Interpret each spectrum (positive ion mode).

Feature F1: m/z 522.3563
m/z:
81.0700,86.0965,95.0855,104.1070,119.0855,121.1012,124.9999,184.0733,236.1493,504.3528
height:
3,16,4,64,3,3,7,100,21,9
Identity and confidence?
Fragments are those of a lysophosphatidylcholine. Mass fits LPC 18:1, C26H52NO7P, as [M+H]+. Retention 10.4 min.
Fragment ions: 86.0965 C5H12N+; 95.0855 C7H11+; 104.1070 C5H14NO+; 124.9999 C2H6O4P+; 184.0733 C5H15NO4P+

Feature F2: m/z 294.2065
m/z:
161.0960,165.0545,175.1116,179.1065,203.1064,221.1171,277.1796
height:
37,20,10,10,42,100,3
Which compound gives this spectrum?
Composition C17H28NO3+; not identified further. Retention 10.4 min.
Fragment ions: 161.0960 C11H13O+; 165.0545 C9H9O3+; 175.1116 C12H15O+; 179.1065 C11H15O2+; 221.1171 C13H17O3+ loss of C4H11N

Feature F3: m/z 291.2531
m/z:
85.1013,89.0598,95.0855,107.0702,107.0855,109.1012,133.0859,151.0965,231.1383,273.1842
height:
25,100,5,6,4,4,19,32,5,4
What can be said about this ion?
C16H35O4+; most likely C16H34O4 as [M+H]+. No structure assigned. Retention 10.4 min.
Candidates for C16H34O4 [M+H]+, with the chance of each: 2-[2-(2-decoxyethoxy)ethoxy]ethanol, CCCCCCCCCCOCCOCCOCCO, p=0.30; 2-[2-[2-(8-methylnonoxy)ethoxy]ethoxy]ethanol, CC(C)CCCCCCCOCCOCCOCCO, p=0.16; 2-[2-[2-(7-methylnonoxy)ethoxy]ethoxy]ethanol, CCC(C)CCCCCCOCCOCCOCCO, p=0.06; 2-[2-[2-(3-methylnonoxy)ethoxy]ethoxy]ethanol, CCCCCCC(C)CCOCCOCCOCCO, p=0.06; none of these, p=0.42
Fragment ions: 85.1013 C6H13+; 95.0855 C7H11+; 107.0702 C4H11O3+; 107.0855 C8H11+; 109.1012 C8H13+; 151.0965 C6H15O4+

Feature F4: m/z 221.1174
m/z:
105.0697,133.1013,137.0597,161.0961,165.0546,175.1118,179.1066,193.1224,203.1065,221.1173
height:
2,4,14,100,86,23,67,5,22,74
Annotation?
Composition C13H17O3+; not identified further. Retention 10.4 min.
Fragment ions: 133.1013 C10H13+ loss of C3H4O3; 137.0597 C8H9O2+ loss of C5H8O; 161.0961 C11H13O+ loss of C2H4O2; 165.0546 C9H9O3+ loss of C4H8; 175.1118 C12H15O+ loss of CH2O2; 179.1066 C11H15O2+ loss of C2H2O; 193.1224 C12H17O2+ loss of CO; 203.1065 C13H15O2+ loss of H2O; 221.1173 C13H17O3+ precursor

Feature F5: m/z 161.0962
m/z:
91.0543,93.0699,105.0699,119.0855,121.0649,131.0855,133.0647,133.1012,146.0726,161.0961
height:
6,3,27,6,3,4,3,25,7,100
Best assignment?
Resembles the [M+H]+ spectrum of 4-Phenyl-3-buten-2-one (CC(=O)C=Cc1ccccc1, m/z 147.0804); the precursor differs by +CH2. So [M+H]+ of C11H12O. Probably one more CH2 (methylated form or homolog); the site is not known. Treat the relationship as a lead only. Co-elutes with F2, which gives this ion as a fragment: possibly formed in the source. Retention 10.4 min.
Fragment ions: 91.0543 C7H7+ loss of C4H6O; 93.0699 C7H9+ loss of C4H4O; 105.0699 C8H9+ loss of C3H4O; 119.0855 C9H11+ loss of C2H2O; 121.0649 C8H9O+ loss of C3H4; 131.0855 C10H11+ loss of CH2O; 133.1012 C10H13+ loss of CO; 146.0726 C10H10O+•; 161.0961 C11H13O+ precursor

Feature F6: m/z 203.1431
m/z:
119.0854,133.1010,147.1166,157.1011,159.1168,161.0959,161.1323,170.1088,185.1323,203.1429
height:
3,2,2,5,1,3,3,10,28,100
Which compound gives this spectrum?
Composition C14H19O+; not identified further. Retention 10.4 min.
Fragment ions: 119.0854 C9H11+ loss of C5H8O; 133.1010 C10H13+ loss of C4H6O; 147.1166 C11H15+ loss of C3H4O; 157.1011 C12H13+ loss of C2H6O; 159.1168 C12H15+ loss of C2H4O; 161.0959 C11H13O+ loss of C3H6; 161.1323 C12H17+ loss of C2H2O; 170.1088 C13H14+•; 185.1323 C14H17+ loss of H2O; 203.1429 C14H19O+ precursor

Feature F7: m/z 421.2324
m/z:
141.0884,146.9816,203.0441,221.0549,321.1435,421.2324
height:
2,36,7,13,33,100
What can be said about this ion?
C18H39NaO7P+; most likely C18H39O7P as [M+Na]+. No structure assigned. Class: Organic phosphoric acids and derivatives. Retention 10.4 min.
Candidates for C18H39O7P [M+Na]+, with the chance of each: Tri(butoxyethyl)phosphate, CCCCOCCOP(=O)(OCCOCCCC)OCCOCCCC, p=0.17; none of these, p=0.83
Fragment ions: 141.0884 C6H14NaO2+; 146.9816 C2H5NaO4P+; 203.0441 C6H13NaO4P+; 221.0549 C6H15NaO5P+; 321.1435 C12H27NaO6P+; 421.2324 C18H39NaO7P+ precursor

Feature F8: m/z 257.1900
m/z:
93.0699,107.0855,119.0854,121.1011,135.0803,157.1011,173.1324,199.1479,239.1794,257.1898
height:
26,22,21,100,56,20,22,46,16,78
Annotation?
Composition C18H25O+; not identified further. Retention 10.5 min.
Fragment ions: 93.0699 C7H9+; 107.0855 C8H11+; 119.0854 C9H11+; 135.0803 C9H11O+; 157.1011 C12H13+; 173.1324 C13H17+ loss of C5H8O; 199.1479 C15H19+ loss of C3H6O; 239.1794 C18H23+ loss of H2O; 257.1898 C18H25O+ precursor

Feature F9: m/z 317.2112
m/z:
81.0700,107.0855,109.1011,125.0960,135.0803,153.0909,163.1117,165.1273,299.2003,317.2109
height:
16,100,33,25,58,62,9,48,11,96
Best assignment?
Composition C20H29O3+; not identified further. Retention 10.5 min.
Fragment ions: 81.0700 C6H9+; 107.0855 C8H11+; 109.1011 C8H13+; 125.0960 C8H13O+; 135.0803 C9H11O+; 153.0909 C9H13O2+; 163.1117 C11H15O+; 165.1273 C11H17O+; 299.2003 C20H27O2+ loss of H2O; 317.2109 C20H29O3+ precursor

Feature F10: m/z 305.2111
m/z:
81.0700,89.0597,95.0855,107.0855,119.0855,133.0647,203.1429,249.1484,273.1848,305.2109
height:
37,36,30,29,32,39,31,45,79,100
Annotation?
Composition C19H29O3+; not identified further. Retention 10.5 min.
Fragment ions: 81.0700 C6H9+; 95.0855 C7H11+; 107.0855 C8H11+; 119.0855 C9H11+; 133.0647 C9H9O+; 203.1429 C14H19O+; 249.1484 C15H21O3+ loss of C4H8; 273.1848 C18H25O2+ loss of CH4O; 305.2109 C19H29O3+ precursor

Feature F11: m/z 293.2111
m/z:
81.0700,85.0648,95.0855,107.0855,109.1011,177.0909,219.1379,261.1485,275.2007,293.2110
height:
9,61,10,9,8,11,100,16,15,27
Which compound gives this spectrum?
Composition C18H29O3+; not identified further. Retention 10.5 min.
Fragment ions: 81.0700 C6H9+; 85.0648 C5H9O+; 95.0855 C7H11+; 107.0855 C8H11+; 109.1011 C8H13+; 177.0909 C11H13O2+; 219.1379 C14H19O2+ loss of C4H10O; 275.2007 C18H27O2+ loss of H2O; 293.2110 C18H29O3+ precursor

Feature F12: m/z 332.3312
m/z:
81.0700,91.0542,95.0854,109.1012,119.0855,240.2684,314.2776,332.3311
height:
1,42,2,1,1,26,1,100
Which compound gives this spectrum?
Composition C23H42N+; not identified further. Retention 10.5 min.
Fragment ions: 91.0542 C7H7+; 240.2684 C16H34N+ loss of C7H8; 332.3311 C23H42N+ precursor

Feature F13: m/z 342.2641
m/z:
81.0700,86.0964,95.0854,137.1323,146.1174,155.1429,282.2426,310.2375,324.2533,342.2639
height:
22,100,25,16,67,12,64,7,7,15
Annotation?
Composition C19H36NO4+; not identified further. Class: Carboxylic acids and derivatives. Retention 10.5 min.
Fragment ions: 81.0700 C6H9+; 86.0964 C5H12N+; 95.0854 C7H11+; 137.1323 C10H17+; 146.1174 C7H16NO2+; 155.1429 C10H19O+; 282.2426 C17H32NO2+ loss of C2H4O2; 310.2375 C18H32NO3+ loss of CH4O; 324.2533 C19H34NO3+ loss of H2O; 342.2639 C19H36NO4+ precursor

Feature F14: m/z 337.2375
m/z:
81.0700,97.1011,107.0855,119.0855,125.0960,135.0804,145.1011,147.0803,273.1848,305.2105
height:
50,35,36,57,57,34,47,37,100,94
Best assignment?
Composition C20H33O4+; not identified further. Retention 10.6 min.
Fragment ions: 81.0700 C6H9+; 97.1011 C7H13+; 107.0855 C8H11+; 119.0855 C9H11+; 125.0960 C8H13O+; 135.0804 C9H11O+; 145.1011 C11H13+; 147.0803 C10H11O+; 273.1848 C18H25O2+ loss of C2H8O2; 305.2105 C19H29O3+ loss of CH4O

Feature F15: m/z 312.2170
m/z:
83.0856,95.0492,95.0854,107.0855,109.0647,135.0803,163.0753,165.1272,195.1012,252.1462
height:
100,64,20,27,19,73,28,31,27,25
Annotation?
Composition C17H30NO4+; not identified further. Retention 10.6 min.
Fragment ions: 83.0856 C6H11+; 95.0492 C6H7O+; 95.0854 C7H11+; 107.0855 C8H11+; 109.0647 C7H9O+; 135.0803 C9H11O+; 163.0753 C10H11O2+; 165.1272 C11H17O+; 195.1012 C11H15O3+

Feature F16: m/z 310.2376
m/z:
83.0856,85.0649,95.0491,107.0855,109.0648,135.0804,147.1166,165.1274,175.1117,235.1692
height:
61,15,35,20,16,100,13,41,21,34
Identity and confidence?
C18H32NO3+; most likely C18H28O3 as [M+NH4]+. No structure assigned. Retention 10.6 min.
Fragment ions: 83.0856 C6H11+; 85.0649 C5H9O+; 95.0491 C6H7O+; 107.0855 C8H11+; 109.0648 C7H9O+; 135.0804 C9H11O+; 147.1166 C11H15+; 165.1274 C11H17O+; 235.1692 C15H23O2+ loss of C3H9NO

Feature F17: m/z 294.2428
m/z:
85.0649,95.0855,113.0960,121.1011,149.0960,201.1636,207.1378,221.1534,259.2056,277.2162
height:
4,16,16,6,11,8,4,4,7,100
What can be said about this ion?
C18H32NO2+; most likely C18H28O2 as [M+NH4]+. No structure assigned. Retention 10.6 min.
Fragment ions: 85.0649 C5H9O+; 95.0855 C7H11+; 113.0960 C7H13O+; 149.0960 C10H13O+; 201.1636 C15H21+ loss of C3H11NO2; 259.2056 C18H27O+ loss of H2O + NH3; 277.2162 C18H29O2+ loss of NH3

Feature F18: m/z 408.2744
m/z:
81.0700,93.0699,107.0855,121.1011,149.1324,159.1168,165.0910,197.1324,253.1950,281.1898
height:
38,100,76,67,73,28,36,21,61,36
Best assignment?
C23H38NO5+; most likely C23H34O5 as [M+NH4]+. No structure assigned. Retention 10.6 min.
Fragment ions: 81.0700 C6H9+; 93.0699 C7H9+; 107.0855 C8H11+; 149.1324 C11H17+; 159.1168 C12H15+; 165.0910 C10H13O2+; 197.1324 C15H17+; 281.1898 C20H25O+

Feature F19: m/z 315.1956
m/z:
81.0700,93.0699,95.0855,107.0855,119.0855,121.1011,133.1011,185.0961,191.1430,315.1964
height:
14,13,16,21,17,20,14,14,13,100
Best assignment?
Composition C20H27O3+; not identified further. Retention 10.6 min.
Fragment ions: 81.0700 C6H9+; 93.0699 C7H9+; 95.0855 C7H11+; 107.0855 C8H11+; 119.0855 C9H11+; 133.1011 C10H13+; 185.0961 C13H13O+; 191.1430 C13H19O+; 315.1964 C20H27O3+ precursor

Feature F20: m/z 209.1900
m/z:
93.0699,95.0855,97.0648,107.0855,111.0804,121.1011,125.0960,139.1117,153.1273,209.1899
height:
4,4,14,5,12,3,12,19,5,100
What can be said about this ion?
Composition C14H25O+; not identified further. Retention 10.6 min.
Fragment ions: 93.0699 C7H9+; 95.0855 C7H11+; 97.0648 C6H9O+; 107.0855 C8H11+; 111.0804 C7H11O+ loss of C7H14; 125.0960 C8H13O+ loss of C6H12; 139.1117 C9H15O+ loss of C5H10; 153.1273 C10H17O+ loss of C4H8; 209.1899 C14H25O+ precursor

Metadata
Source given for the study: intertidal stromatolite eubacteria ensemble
Instrument: Q Exactive
Preparation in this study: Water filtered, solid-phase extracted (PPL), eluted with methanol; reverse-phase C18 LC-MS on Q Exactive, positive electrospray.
Setting: stromatolite barrage pool
Material: pool water (dissolved organic matter)
Method: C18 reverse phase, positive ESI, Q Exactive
Site: S2
Extract: methanol (100%)
Dataset: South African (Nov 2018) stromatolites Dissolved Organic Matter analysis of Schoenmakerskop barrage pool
